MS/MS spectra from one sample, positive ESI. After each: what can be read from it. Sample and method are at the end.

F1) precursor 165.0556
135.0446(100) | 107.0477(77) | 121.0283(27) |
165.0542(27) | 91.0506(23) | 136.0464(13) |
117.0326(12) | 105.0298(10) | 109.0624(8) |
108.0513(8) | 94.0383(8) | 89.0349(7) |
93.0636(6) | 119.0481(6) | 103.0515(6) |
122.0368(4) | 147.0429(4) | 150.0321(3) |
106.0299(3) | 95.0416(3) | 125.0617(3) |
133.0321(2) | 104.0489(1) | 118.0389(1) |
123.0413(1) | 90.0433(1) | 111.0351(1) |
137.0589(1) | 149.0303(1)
Ion formula C9H9O3+; adduct and structure open. (p = 1.00). tR 136 s.
Peaks:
  165.0542 C9H9O3+ precursor
  135.0446 C8H7O2+ loss of CH2O
  121.0283 C7H5O2+ loss of C2H4O
  119.0481 C8H7O+ loss of CH2O2
  117.0326 C8H5O+ loss of CH4O2
  107.0477 C7H7O+ loss of C2H2O2

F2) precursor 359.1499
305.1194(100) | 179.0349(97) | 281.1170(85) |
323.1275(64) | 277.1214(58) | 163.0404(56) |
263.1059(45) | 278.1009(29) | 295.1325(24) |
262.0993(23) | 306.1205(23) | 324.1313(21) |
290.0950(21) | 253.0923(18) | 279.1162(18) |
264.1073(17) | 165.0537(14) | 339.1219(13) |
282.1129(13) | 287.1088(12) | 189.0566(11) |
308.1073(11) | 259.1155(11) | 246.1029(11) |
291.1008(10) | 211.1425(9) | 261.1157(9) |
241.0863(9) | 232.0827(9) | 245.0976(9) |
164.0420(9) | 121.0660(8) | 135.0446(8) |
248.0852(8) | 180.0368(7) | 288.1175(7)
Ion C20H23O6+, likely [M+H]+ of C20H22O6; structure open. (p = 0.95). tR 104 s.
Peaks:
  323.1275 C20H19O4+ loss of 2 H2O
  305.1194 C20H17O3+ loss of 3 H2O
  295.1325 C19H19O3+ loss of CH2O2 + H2O
  287.1088 C20H15O2+ loss of H8O4
  281.1170 C18H17O3+ loss of C2H6O3
  277.1214 C19H17O2+ loss of CH6O4
  263.1059 C18H15O2+ loss of C2H8O4
  259.1155 C12H19O6+ loss of C8H4
  245.0976 C18H13O+ loss of C2H10O5
  241.0863 C15H13O3+ loss of C5H10O3
  189.0566 C11H9O3+ loss of C9H14O3
  179.0349 C9H7O4+ loss of C11H16O2
  165.0537 C9H9O3+ loss of C11H14O3
  163.0404 C9H7O3+ loss of C11H16O3
  135.0446 C8H7O2+
  121.0660 C8H9O+
Structure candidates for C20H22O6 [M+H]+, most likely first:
  32% COc1cccc2c1C(O)C1(O)C=CC3=C(C(=O)CC(C)(O)C3)C1C2O
  13% COc1cccc2c1C(O)C1(O)C=CC3=C(C(=O)CC(C)C3O)C1C2O
  55% other

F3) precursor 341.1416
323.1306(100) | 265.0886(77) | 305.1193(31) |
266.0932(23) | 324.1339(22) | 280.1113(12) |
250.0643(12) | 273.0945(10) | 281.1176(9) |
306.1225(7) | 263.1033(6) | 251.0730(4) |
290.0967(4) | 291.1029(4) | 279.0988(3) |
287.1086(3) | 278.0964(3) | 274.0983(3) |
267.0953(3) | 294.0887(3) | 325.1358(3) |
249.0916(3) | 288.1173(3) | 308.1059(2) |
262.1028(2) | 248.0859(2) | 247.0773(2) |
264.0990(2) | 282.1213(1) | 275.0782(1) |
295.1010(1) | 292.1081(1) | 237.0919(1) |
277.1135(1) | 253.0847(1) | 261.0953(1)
Ion formula C20H21O5+; adduct and structure open. (p = 0.90). tR 119 s.
Peaks:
  323.1306 C20H19O4+ loss of H2O
  305.1193 C20H17O3+ loss of 2 H2O
  281.1176 C18H17O3+ loss of C2H4O2
  265.0886 C17H13O3+ loss of C3H8O2
  251.0730 C16H11O3+ loss of C4H10O2

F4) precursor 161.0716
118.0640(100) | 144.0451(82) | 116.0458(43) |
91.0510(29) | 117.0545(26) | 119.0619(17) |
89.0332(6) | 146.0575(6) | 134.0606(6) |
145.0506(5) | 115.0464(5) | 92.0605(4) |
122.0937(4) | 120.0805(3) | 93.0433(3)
Ion C9H9N2O+, likely [M+H]+ of C9H8N2O; structure open. Likely class: Indoles and derivatives. (p = 1.00). tR 93 s.
Peaks:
  144.0451 C9H6NO+ loss of NH3
  134.0606 C8H8NO+ loss of HCN
  119.0619 C7H7N2+ loss of C2H2O
  118.0640 C8H8N+ loss of HNCO
Structure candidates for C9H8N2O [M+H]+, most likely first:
  35% 1H-indole-5-carboxamide, NC(=O)c1ccc2[nH]ccc2c1
  14% 1H-indole-3-carboxamide, NC(=O)c1c[nH]c2ccccc12
  4% 1H-indole-4-carboxamide, NC(=O)c1cccc2[nH]ccc12
  47% other

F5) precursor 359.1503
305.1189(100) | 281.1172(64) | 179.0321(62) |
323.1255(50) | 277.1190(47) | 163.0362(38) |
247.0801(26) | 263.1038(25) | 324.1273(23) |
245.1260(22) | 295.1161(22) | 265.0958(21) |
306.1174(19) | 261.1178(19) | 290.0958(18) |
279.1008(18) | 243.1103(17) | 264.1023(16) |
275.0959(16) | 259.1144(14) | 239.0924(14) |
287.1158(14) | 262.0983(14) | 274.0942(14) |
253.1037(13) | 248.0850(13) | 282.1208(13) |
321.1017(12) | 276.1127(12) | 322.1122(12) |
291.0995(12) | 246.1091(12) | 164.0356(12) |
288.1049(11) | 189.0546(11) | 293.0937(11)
Ion formula C20H23O6+; adduct and structure open. (p = 0.95). tR 111 s.
Peaks:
  323.1255 C20H19O4+ loss of 2 H2O
  305.1189 C20H17O3+ loss of 3 H2O
  295.1161 C15H19O6+ loss of C5H4
  291.0995 C19H15O3+ loss of CH8O3
  281.1172 C18H17O3+ loss of C2H6O3
  279.1008 C18H15O3+ loss of C2H8O3
  277.1190 C19H17O2+ loss of CH6O4
  263.1038 C18H15O2+ loss of C2H8O4
  239.0924 C12H15O5+ loss of C8H8O
  189.0546 C11H9O3+ loss of C9H14O3
  179.0321 C9H7O4+ loss of C11H16O2
Structure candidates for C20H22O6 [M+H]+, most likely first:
  15% COc1cccc2c1C(O)C1(O)C=CC3=C(C(=O)CC(C)(O)C3)C1C2O
  12% COc1cccc2c1C(O)C1(O)C=CC3=C(C(=O)CC(C)C3O)C1C2O
  73% other

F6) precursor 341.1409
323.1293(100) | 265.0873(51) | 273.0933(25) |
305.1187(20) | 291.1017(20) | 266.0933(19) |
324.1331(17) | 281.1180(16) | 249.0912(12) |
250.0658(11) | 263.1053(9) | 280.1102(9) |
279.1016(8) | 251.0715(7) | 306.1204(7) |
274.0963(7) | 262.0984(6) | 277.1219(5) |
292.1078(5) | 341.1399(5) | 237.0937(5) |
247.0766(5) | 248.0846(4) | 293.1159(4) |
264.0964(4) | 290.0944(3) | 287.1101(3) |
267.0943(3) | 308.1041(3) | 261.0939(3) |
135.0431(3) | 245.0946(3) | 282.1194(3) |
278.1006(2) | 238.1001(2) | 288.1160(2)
Ion formula C20H21O5+; adduct and structure open. (p = 0.90). tR 125 s.
Peaks:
  341.1399 C20H21O5+ precursor
  323.1293 C20H19O4+ loss of H2O
  305.1187 C20H17O3+ loss of 2 H2O
  291.1017 C19H15O3+ loss of CH6O2
  281.1180 C18H17O3+ loss of C2H4O2
  279.1016 C18H15O3+ loss of C2H6O2
  277.1219 C19H17O2+ loss of CH2O2 + H2O
  273.0933 C19H13O2+ loss of CH8O3
  265.0873 C17H13O3+ loss of C3H8O2
  263.1053 C18H15O2+ loss of C2H6O3
  251.0715 C16H11O3+ loss of C4H10O2
  249.0912 C17H13O2+ loss of C3H8O3
  247.0766 C17H11O2+ loss of C3H10O3
  237.0937 C16H13O2+ loss of C4H8O3

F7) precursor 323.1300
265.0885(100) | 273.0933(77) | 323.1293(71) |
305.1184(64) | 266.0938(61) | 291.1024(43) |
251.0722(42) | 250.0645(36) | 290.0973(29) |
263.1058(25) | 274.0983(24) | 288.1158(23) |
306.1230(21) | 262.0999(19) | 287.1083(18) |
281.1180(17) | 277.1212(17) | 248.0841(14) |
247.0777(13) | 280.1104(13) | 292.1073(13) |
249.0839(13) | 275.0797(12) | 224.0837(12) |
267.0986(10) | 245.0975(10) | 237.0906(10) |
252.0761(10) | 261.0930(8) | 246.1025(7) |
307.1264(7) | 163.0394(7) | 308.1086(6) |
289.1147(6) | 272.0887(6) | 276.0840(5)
Ion formula C20H19O4+; adduct and structure open. (p = 0.95). tR 142 s.
Peaks:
  323.1293 C20H19O4+ precursor
  305.1184 C20H17O3+ loss of H2O
  291.1024 C19H15O3+ loss of CH4O
  287.1083 C20H15O2+ loss of 2 H2O
  281.1180 C18H17O3+ loss of C2H2O
  277.1212 C19H17O2+ loss of CH2O2
  273.0933 C19H13O2+ loss of CH6O2
  265.0885 C17H13O3+ loss of C3H6O
  263.1058 C18H15O2+ loss of C2H4O2
  261.0930 C18H13O2+ loss of C2H6O2
  251.0722 C16H11O3+ loss of C4H8O
  247.0777 C17H11O2+ loss of C3H8O2
  245.0975 C18H13O+ loss of C2H6O3
  237.0906 C16H13O2+ loss of C4H6O2
  163.0394 C9H7O3+ loss of C11H12O

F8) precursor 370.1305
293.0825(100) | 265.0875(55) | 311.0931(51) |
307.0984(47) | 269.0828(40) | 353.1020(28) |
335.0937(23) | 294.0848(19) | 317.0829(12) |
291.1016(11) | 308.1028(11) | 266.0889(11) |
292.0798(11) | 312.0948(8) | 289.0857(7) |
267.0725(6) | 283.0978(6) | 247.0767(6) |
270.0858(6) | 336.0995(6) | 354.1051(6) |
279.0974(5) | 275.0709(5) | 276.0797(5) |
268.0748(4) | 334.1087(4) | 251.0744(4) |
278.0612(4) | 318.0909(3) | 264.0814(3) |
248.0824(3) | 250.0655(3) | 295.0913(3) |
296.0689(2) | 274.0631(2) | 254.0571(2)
Ion C20H20NO6+, likely [M+H]+ of C20H19NO6; structure open. (p = 0.90). tR 110 s.
Peaks:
  353.1020 C20H17O6+ loss of NH3
  335.0937 C20H15O5+ loss of H2O + NH3
  317.0829 C20H13O4+ loss of 2 H2O + NH3
  311.0931 C18H15O5+ loss of C2H5NO
  307.0984 C19H15O4+ loss of CH5NO2
  293.0825 C18H13O4+ loss of C2H7NO2
  292.0798 C14H14NO6+ loss of C6H6
  291.1016 C19H15O3+ loss of CH5NO3
  289.0857 C19H13O3+ loss of CH7NO3
  283.0978 C17H15O4+ loss of C3H5NO2
  275.0709 C18H11O3+ loss of C2H9NO3
  269.0828 C16H13O4+ loss of C4H7NO2
  268.0748 C19H10NO+ loss of CH10O5
  265.0875 C17H13O3+ loss of C3H7NO3
  247.0767 C17H11O2+ loss of C3H9NO4

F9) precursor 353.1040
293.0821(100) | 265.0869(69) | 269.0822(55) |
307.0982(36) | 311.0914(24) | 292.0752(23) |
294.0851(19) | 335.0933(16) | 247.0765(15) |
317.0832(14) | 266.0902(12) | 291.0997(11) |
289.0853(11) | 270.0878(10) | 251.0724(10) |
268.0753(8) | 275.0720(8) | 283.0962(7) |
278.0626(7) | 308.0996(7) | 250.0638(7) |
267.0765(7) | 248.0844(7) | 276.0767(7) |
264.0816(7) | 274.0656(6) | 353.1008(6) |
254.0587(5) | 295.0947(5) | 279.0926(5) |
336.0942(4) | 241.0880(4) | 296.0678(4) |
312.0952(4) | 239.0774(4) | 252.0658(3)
Ion formula C20H17O6+; adduct and structure open. (p = 1.00) May be an in-source fragment of F8. tR 107 s.
Peaks:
  353.1008 C20H17O6+ precursor
  335.0933 C20H15O5+ loss of H2O
  317.0832 C20H13O4+ loss of 2 H2O
  311.0914 C18H15O5+ loss of C2H2O
  307.0982 C19H15O4+ loss of CH2O2
  295.0947 C18H15O4+ loss of C2H2O2
  293.0821 C18H13O4+ loss of C2H4O2
  291.0997 C19H15O3+ loss of CH2O3
  289.0853 C19H13O3+ loss of CH2O2 + H2O
  283.0962 C17H15O4+ loss of C3H2O2
  275.0720 C18H11O3+ loss of C2H6O3
  269.0822 C16H13O4+ loss of C4H4O2
  265.0869 C17H13O3+ loss of C3H4O3
  251.0724 C16H11O3+ loss of C4H6O3
  247.0765 C17H11O2+ loss of C3H6O4
  241.0880 C15H13O3+ loss of C5H4O3

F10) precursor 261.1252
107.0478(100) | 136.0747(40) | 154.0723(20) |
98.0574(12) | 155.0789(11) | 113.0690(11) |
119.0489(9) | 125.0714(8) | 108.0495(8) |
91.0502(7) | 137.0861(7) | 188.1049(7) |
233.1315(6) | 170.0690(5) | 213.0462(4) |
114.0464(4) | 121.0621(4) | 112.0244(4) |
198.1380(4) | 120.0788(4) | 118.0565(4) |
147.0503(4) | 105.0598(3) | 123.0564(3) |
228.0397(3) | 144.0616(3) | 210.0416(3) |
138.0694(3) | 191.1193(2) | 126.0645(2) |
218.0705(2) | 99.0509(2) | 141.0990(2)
[M+H]+ of C14H16N2O3. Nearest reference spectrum cyclo(tyrosyl-prolyl), O=C1C(Cc2ccc(O)cc2)N=C(O)C2CCCN12; the fit is partial, so an isomer is as likely. Compound class: Carboxylic acids and derivatives. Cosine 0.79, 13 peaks. tR 75 s.
Peaks:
  188.1049 C12H14NO+ loss of C2H3NO2
  136.0747 C8H10NO+ loss of C6H7NO2
  125.0714 C6H9N2O+ loss of C8H8O2
  121.0621 C3H9N2O3+ loss of C11H8
  119.0489 C8H7O+ loss of C6H10N2O2
  113.0690 C5H9N2O+ loss of C9H8O2
  107.0478 C7H7O+ loss of C7H10N2O2
  91.0502 C2H7N2O2+ loss of C12H10O

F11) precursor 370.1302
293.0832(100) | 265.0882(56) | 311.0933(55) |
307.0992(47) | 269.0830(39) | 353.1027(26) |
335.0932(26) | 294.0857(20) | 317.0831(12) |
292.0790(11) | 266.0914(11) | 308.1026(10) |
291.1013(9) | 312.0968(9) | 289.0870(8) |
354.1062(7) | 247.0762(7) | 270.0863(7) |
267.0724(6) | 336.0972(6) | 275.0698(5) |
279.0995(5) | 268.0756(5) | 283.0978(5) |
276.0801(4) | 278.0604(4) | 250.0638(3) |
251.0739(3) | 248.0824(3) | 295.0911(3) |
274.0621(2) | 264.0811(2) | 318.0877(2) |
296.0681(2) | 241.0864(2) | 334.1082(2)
Ion C20H20NO6+, likely [M+H]+ of C20H19NO6; structure open. (p = 0.90). tR 107 s.
Peaks:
  353.1027 C20H17O6+ loss of NH3
  335.0932 C20H15O5+ loss of H2O + NH3
  317.0831 C20H13O4+ loss of 2 H2O + NH3
  311.0933 C18H15O5+ loss of C2H5NO
  307.0992 C19H15O4+ loss of CH5NO2
  293.0832 C18H13O4+ loss of C2H7NO2
  292.0790 C14H14NO6+ loss of C6H6
  291.1013 C19H15O3+ loss of CH5NO3
  289.0870 C19H13O3+ loss of CH7NO3
  283.0978 C17H15O4+ loss of C3H5NO2
  279.0995 C18H15O3+ loss of C2H5NO3
  275.0698 C18H11O3+ loss of C2H9NO3
  268.0756 C19H10NO+ loss of CH10O5
  265.0882 C17H13O3+ loss of C3H7NO3
  247.0762 C17H11O2+ loss of C3H9NO4

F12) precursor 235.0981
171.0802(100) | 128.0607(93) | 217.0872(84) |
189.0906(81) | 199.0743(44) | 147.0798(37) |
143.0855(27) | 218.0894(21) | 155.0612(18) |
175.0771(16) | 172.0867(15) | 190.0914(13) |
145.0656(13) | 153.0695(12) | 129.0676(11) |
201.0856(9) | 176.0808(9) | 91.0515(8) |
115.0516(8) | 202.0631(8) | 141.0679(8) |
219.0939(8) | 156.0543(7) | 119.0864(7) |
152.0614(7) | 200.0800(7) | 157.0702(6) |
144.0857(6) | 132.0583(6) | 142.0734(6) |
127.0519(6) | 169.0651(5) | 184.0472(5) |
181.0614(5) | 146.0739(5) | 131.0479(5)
Ion C13H15O4+, likely [M+H]+ of C13H14O4; structure open. (p = 0.93). tR 112 s.
Peaks:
  217.0872 C13H13O3+ loss of H2O
  199.0743 C13H11O2+ loss of 2 H2O
  189.0906 C12H13O2+ loss of CH2O2
  175.0771 C11H11O2+ loss of C2H4O2
  171.0802 C12H11O+ loss of CH2O2 + H2O
  169.0651 C12H9O+ loss of CH6O3
  153.0695 C12H9+ loss of CH6O4
  147.0798 C10H11O+ loss of C3H4O3
  145.0656 C10H9O+ loss of C3H6O3
  143.0855 C11H11+ loss of C2H4O4
  131.0479 C9H7O+ loss of C4H8O3
  119.0864 C9H11+ loss of C4H4O4

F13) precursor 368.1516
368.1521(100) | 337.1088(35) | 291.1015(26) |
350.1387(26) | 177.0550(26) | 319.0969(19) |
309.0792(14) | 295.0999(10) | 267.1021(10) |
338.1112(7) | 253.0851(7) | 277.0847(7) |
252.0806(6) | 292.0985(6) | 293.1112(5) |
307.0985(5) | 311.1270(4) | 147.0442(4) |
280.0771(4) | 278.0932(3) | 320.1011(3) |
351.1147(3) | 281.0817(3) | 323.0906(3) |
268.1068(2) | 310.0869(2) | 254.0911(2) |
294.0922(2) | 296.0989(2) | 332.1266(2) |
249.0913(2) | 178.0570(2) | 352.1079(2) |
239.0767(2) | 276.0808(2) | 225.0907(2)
Best ion formula, uncertain: C21H22NO5+. (p = 0.56). tR 143 s.
Peaks:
  368.1521 C21H22NO5+ precursor
  350.1387 C21H20NO4+ loss of H2O
  337.1088 C20H17O5+ loss of CH5N
  332.1266 C21H18NO3+ loss of 2 H2O
  323.0906 C19H15O5+ loss of C2H7N
  319.0969 C20H15O4+ loss of CH7NO
  311.1270 C19H19O4+ loss of C2H3NO
  309.0792 C18H13O5+ loss of C3H9N
  307.0985 C19H15O4+ loss of C2H7NO
  292.0985 C18H14NO3+ loss of C3H8O2
  291.1015 C19H15O3+ loss of C2H7NO2
  281.0817 C17H13O4+ loss of C4H9NO
  277.0847 C18H13O3+ loss of C3H9NO2
  267.1021 C17H15O3+ loss of C4H7NO2
  253.0851 C16H13O3+ loss of C5H9NO2
  252.0806 C19H10N+ loss of C2H12O5
  249.0913 C17H13O2+ loss of C4H9NO3
  225.0907 C15H13O2+ loss of C6H9NO3
  177.0550 C10H9O3+ loss of C11H13NO2
  147.0442 C9H7O2+

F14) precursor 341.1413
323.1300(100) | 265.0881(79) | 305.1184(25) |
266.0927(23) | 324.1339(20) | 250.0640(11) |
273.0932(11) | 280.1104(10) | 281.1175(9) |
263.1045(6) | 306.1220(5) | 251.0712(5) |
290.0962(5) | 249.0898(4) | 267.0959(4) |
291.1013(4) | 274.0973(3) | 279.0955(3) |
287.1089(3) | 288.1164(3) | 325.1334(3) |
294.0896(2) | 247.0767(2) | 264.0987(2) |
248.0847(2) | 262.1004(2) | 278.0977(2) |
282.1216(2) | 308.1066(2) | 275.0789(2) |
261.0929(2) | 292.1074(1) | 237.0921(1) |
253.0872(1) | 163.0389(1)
Ion formula C20H21O5+; adduct and structure open. (p = 0.90). tR 116 s.
Peaks:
  323.1300 C20H19O4+ loss of H2O
  305.1184 C20H17O3+ loss of 2 H2O
  281.1175 C18H17O3+ loss of C2H4O2
  273.0932 C19H13O2+ loss of CH8O3
  265.0881 C17H13O3+ loss of C3H8O2
  263.1045 C18H15O2+ loss of C2H6O3
  251.0712 C16H11O3+ loss of C4H10O2

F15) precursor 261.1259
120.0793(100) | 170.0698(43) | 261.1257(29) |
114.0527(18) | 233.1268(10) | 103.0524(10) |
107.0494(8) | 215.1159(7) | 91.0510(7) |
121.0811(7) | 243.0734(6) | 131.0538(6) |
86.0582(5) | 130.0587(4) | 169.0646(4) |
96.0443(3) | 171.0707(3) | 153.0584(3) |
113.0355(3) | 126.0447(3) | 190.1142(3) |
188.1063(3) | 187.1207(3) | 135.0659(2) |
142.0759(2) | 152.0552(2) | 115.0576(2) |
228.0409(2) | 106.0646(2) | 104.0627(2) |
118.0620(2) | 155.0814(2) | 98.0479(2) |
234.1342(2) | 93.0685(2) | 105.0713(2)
[M+H]+ of C14H16N2O3. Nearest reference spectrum cyclo(Phe-4-Hyp), O=C1NC(Cc2ccccc2)C(=O)N2CC(O)CC12; the fit is partial, so an isomer is as likely. Belongs to Carboxylic acids and derivatives. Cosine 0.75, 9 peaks. tR 95 s.
Peaks:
  261.1257 C14H17N2O3+ precursor
  233.1268 C13H17N2O2+ loss of CO
  215.1159 C13H15N2O+ loss of CH2O2
  120.0793 C8H10N+ loss of C6H7NO3
  103.0524 C8H7+ loss of C6H10N2O3

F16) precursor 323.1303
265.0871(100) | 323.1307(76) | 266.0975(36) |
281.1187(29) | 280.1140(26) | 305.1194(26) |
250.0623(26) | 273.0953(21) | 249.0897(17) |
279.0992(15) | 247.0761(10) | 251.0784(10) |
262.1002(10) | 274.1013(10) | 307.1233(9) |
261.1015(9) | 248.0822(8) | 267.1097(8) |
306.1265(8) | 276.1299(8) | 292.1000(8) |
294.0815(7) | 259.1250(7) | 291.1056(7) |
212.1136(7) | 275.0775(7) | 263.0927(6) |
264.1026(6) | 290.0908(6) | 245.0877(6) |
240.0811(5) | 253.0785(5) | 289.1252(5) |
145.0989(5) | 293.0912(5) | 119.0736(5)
Ion formula C20H19O4+; adduct and structure open. (p = 0.95). tR 119 s.
Peaks:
  323.1307 C20H19O4+ precursor
  305.1194 C20H17O3+ loss of H2O
  281.1187 C18H17O3+ loss of C2H2O
  279.0992 C18H15O3+ loss of C2H4O
  265.0871 C17H13O3+ loss of C3H6O
  249.0897 C17H13O2+ loss of C3H6O2
  247.0761 C17H11O2+ loss of C3H8O2

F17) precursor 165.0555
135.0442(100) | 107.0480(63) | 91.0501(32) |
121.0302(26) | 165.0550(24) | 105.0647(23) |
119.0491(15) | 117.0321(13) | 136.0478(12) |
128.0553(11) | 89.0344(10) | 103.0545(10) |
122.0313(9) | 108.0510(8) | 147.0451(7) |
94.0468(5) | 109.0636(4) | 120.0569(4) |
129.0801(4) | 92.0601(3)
Ion formula C9H9O3+; adduct and structure open. (p = 1.00). tR 140 s.
Peaks:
  165.0550 C9H9O3+ precursor
  147.0451 C9H7O2+ loss of H2O
  135.0442 C8H7O2+ loss of CH2O
  121.0302 C7H5O2+ loss of C2H4O
  119.0491 C8H7O+ loss of CH2O2
  117.0321 C8H5O+ loss of CH4O2
  109.0636 C7H9O+ loss of C2O2
  107.0480 C7H7O+ loss of C2H2O2
  103.0545 C8H7+ loss of CH2O3

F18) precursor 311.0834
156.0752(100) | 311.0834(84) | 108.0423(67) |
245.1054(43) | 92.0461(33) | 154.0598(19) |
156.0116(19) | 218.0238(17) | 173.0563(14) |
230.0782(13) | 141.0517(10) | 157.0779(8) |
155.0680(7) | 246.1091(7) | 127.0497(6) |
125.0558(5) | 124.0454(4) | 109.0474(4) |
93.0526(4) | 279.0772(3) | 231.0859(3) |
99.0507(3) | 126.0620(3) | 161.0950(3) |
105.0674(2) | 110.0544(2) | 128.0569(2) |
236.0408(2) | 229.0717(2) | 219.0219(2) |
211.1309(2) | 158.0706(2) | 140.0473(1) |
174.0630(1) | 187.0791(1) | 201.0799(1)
C12H14N4O4S, seen as [M+H]+. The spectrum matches Sulfadimethoxine, COc1cc(NS(=O)(=O)c2ccc(N)cc2)nc(OC)n1 (MSI level 2). Alternative with the same formula: Sulfadoxine (COc1ncnc(NS(=O)(=O)c2ccc(N)cc2)c1OC). Compound class: Benzenoids > Benzene and substituted derivatives. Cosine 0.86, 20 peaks. tR 145 s.
Peaks:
  311.0834 C12H15N4O4S+ precursor
  245.1054 C12H13N4O2+ loss of H2O2S
  229.0717 C11H9N4O2+ loss of CH6O2S
  218.0238 C6H8N3O4S+ loss of C6H7N
  173.0563 C6H9N2O4+ loss of C6H6N2S
  156.0752 C6H10N3O2+ loss of C6H5NO2S
  156.0116 C6H6NO2S+ loss of C6H9N3O2
  154.0598 C6H8N3O2+ loss of C6H7NO2S
  127.0497 C5H7N2O2+ loss of C7H8N2O2S
  125.0558 C2H9N2O4+ loss of C10H6N2S

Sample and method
Sample origin: Streptomyces sp. QL37
Instrument: microTOF LC
Preparation in this study: Culture extracts diluted 1:10 and analysed by microTOF LC-MS; media controls diluted 1:10 or 1:100.
Run details: genotype: wild type; medium: R5 medium
Dataset: Streptomyces species QL37 standards
MassIVE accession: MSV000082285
